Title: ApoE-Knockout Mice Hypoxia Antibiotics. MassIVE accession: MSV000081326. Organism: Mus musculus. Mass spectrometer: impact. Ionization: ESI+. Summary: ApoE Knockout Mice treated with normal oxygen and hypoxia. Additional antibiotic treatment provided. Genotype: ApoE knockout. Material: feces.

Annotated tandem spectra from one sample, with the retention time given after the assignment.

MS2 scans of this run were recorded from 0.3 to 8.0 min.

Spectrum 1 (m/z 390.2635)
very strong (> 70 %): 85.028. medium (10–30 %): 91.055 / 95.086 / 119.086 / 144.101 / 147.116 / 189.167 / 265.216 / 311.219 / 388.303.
Ion formula C23H36NO4+; adduct and structure open. (p = 0.94). Observed at 2.8 min.
Peak assignments: 265.216 C17H29O2+; 147.116 C11H15+; 144.101 C7H14NO2+; 95.086 C7H11+; 91.055 C7H7+; 85.028 C4H5O2+

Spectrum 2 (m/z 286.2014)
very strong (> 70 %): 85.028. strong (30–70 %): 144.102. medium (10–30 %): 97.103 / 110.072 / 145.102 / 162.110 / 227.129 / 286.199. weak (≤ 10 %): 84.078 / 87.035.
Fragments are those of a acylcarnitine. Mass fits CAR 8:1, C15H27NO4, as [M+H]+. Observed at 2.2 min.
Peak assignments: 286.199 precursor; 144.102 C7H14NO2+; 85.028 C4H5O2+

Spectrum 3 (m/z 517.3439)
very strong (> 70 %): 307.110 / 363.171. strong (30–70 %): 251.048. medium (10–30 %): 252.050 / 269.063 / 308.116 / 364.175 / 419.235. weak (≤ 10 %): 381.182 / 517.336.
Ion C31H50O4P+, likely [M+H]+ of C31H49O4P; structure open. Class: Organic phosphoric acids and derivatives. (p = 0.93). Observed at 7.3 min.
Candidates for C31H49O4P [M+H]+, with the chance of each: CC(C)OP(=O)(Oc1ccc(C(C)(C)C)cc1C(C)(C)C)Oc1ccc(C(C)(C)C)cc1C(C)(C)C (in silico) (14%); CCCOP(=O)(Oc1ccc(C(C)(C)C)cc1C(C)(C)C)Oc1ccc(C(C)(C)C)cc1C(C)(C)C (in silico) (6%); none of these (80%)
Peak assignments: 419.235 C24H36O4P+; 363.171 C20H28O4P+; 307.110 C16H20O4P+

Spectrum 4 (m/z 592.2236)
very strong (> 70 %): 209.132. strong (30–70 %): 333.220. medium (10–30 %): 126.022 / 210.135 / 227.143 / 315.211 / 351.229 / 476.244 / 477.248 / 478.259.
Ion formula C26H42NO10S2+; adduct and structure open. Class: Steroids and steroid derivatives. (p = 0.90). Observed at 2.0 min.
Peak assignments: 477.248 C26H37O8+; 476.244 C23H40O8S+•; 333.220 C24H29O+; 315.211 C24H27+; 227.143 C16H19O+; 209.132 C16H17+; 126.022 C2H8NO3S+

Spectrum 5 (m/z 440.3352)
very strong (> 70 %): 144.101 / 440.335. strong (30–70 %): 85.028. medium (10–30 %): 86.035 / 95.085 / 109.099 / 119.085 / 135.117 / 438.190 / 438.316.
Fragments are those of a acylcarnitine. Mass fits CAR 18:2;O, C25H45NO5, as [M+H]+. Observed at 3.1 min.
Peak assignments: 440.335 precursor; 135.117 C10H15+; 119.085 C9H11+; 95.085 C7H11+; 85.028 C4H5O2+

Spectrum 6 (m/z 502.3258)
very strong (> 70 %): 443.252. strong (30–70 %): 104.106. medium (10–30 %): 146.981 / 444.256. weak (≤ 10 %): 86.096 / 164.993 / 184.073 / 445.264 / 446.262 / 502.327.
Level 3: C24H50NO6P | [M+Na]+ | LPC O-16:1 or isomer. Observed at 3.8 min.
Peak assignments: 502.327 precursor; 443.252 C21H41NaO6P+; 146.981 C2H5NaO4P+; 104.106 C5H14NO+; 86.096 C5H12N+

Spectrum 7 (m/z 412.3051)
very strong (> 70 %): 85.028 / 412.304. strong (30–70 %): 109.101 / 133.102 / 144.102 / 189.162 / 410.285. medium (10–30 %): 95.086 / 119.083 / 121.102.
CAR 16:2;O, C23H41NO5, [M+H]+; acylcarnitine by its class-specific fragments. The places of the oxygens and of any double bond are not determined. Observed at 2.8 min.
Peak assignments: 412.304 precursor; 144.102 C7H14NO2+; 133.102 C10H13+; 121.102 C9H13+; 109.101 C8H13+; 95.086 C7H11+; 85.028 C4H5O2+

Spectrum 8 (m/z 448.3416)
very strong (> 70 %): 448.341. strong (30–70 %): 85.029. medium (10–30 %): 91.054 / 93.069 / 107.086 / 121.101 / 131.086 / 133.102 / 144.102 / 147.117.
Level 3: C27H45NO4 | [M+H]+ | CAR 20:4 or isomer. Observed at 3.7 min.
Peak assignments: 448.341 precursor; 147.117 C11H15+; 144.102 C7H14NO2+; 133.102 C10H13+; 131.086 C10H11+; 121.101 C9H13+; 107.086 C8H11+; 93.069 C7H9+; 91.054 C7H7+; 85.029 C4H5O2+

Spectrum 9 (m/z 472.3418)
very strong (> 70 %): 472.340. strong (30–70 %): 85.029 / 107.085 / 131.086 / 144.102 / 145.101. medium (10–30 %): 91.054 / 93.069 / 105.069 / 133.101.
Ion formula C29H46NO4+; adduct and structure open. (p = 1.00). Observed at 3.7 min.
Peak assignments: 472.340 precursor; 145.101 C11H13+; 144.102 C7H14NO2+; 133.101 C10H13+; 131.086 C10H11+; 107.085 C8H11+; 93.069 C7H9+; 91.054 C7H7+; 85.029 C4H5O2+

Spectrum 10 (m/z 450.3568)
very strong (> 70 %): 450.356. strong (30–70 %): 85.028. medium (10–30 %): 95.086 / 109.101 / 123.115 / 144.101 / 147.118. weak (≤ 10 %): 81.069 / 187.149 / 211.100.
Ion formula C27H48NO4+; adduct and structure open. (p = 0.91). Observed at 4.0 min.
Peak assignments: 450.356 precursor; 144.101 C7H14NO2+; 109.101 C8H13+; 95.086 C7H11+; 85.028 C4H5O2+; 81.069 C6H9+
